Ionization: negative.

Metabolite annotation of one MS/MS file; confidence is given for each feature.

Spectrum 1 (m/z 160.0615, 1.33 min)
160.0616 244 precursor
113.0244 130 C5H5O3- (loss of CH5NO)
100.0404 167 C4H6NO2- (loss of C2H4O2)
71.0139 141 C3H3O2- (loss of C3H7NO2)
59.0139 999 C2H3O2-
Assignment: Composition C6H10NO4-; not identified further. Confidence 1.00.

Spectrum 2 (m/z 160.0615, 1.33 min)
160.0616 266 precursor
113.0245 63 C5H5O3- (loss of CH5NO)
100.0404 190 C4H6NO2- (loss of C2H4O2)
74.0248 73 C2H4NO2- (loss of C4H6O2)
71.0139 60 C3H3O2- (loss of C3H7NO2)
59.0139 999 C2H3O2-
Assignment: Composition C6H10NO4-; not identified further. Confidence 1.00.

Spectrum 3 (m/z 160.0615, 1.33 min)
160.0616 267 precursor
113.0246 75 C5H5O3- (loss of CH5NO)
100.0405 198 C4H6NO2- (loss of C2H4O2)
85.0295 51 C4H5O2- (loss of C2H5NO2)
74.0248 65 C2H4NO2- (loss of C4H6O2)
71.0139 80 C3H3O2- (loss of C3H7NO2)
59.0140 999 C2H3O2-
Assignment: Composition C6H10NO4-; not identified further. Confidence 1.00.

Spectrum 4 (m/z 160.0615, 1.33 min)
160.0615 268 precursor
113.0245 86 C5H5O3- (loss of CH5NO)
100.0404 190 C4H6NO2- (loss of C2H4O2)
74.0247 73 C2H4NO2- (loss of C4H6O2)
71.0138 86 C3H3O2- (loss of C3H7NO2)
59.0139 999 C2H3O2-
Assignment: Composition C6H10NO4-; not identified further. Confidence 1.00.

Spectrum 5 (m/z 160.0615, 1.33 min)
160.0616 232 precursor
113.0245 154 C5H5O3- (loss of CH5NO)
100.0404 171 C4H6NO2- (loss of C2H4O2)
85.0295 121 C4H5O2- (loss of C2H5NO2)
71.0139 172 C3H3O2- (loss of C3H7NO2)
59.0139 999 C2H3O2-
Assignment: Composition C6H10NO4-; not identified further. Confidence 1.00.

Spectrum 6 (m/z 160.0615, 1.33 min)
160.0615 257 precursor
113.0245 126 C5H5O3- (loss of CH5NO)
100.0404 177 C4H6NO2- (loss of C2H4O2)
85.0295 105 C4H5O2- (loss of C2H5NO2)
71.0139 143 C3H3O2- (loss of C3H7NO2)
59.0139 999 C2H3O2-
Assignment: Composition C6H10NO4-; not identified further. Confidence 1.00.

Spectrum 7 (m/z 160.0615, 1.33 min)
160.0614 51 precursor
100.0405 82 C4H6NO2- (loss of C2H4O2)
85.0295 45 C4H5O2- (loss of C2H5NO2)
74.0248 118 C2H4NO2- (loss of C4H6O2)
71.0139 54 C3H3O2- (loss of C3H7NO2)
59.0139 999 C2H3O2-
Assignment: Ion C6H10NO4-, likely [M-H]- of C6H11NO4; structure open. Confidence 0.98.
Chance of each structure for C6H11NO4 [M-H]-: 43% 4-[acetyl(hydroxy)amino]butanoic acid, CC(=O)N(O)CCCC(=O)O | 57% other

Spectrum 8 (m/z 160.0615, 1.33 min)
160.0615 51 precursor
100.0404 91 C4H6NO2- (loss of C2H4O2)
85.0295 47 C4H5O2- (loss of C2H5NO2)
74.0248 120 C2H4NO2- (loss of C4H6O2)
71.0138 57 C3H3O2- (loss of C3H7NO2)
59.0139 999 C2H3O2-
Assignment: Ion C6H10NO4-, likely [M-H]- of C6H11NO4; structure open. Confidence 0.91.
Chance of each structure for C6H11NO4 [M-H]-: 8% 4-[acetyl(hydroxy)amino]butanoic acid, CC(=O)N(O)CCCC(=O)O | 6% 5-[hydroxy(methyl)amino]-5-oxopentanoic acid, CN(O)C(=O)CCCC(=O)O | 86% other
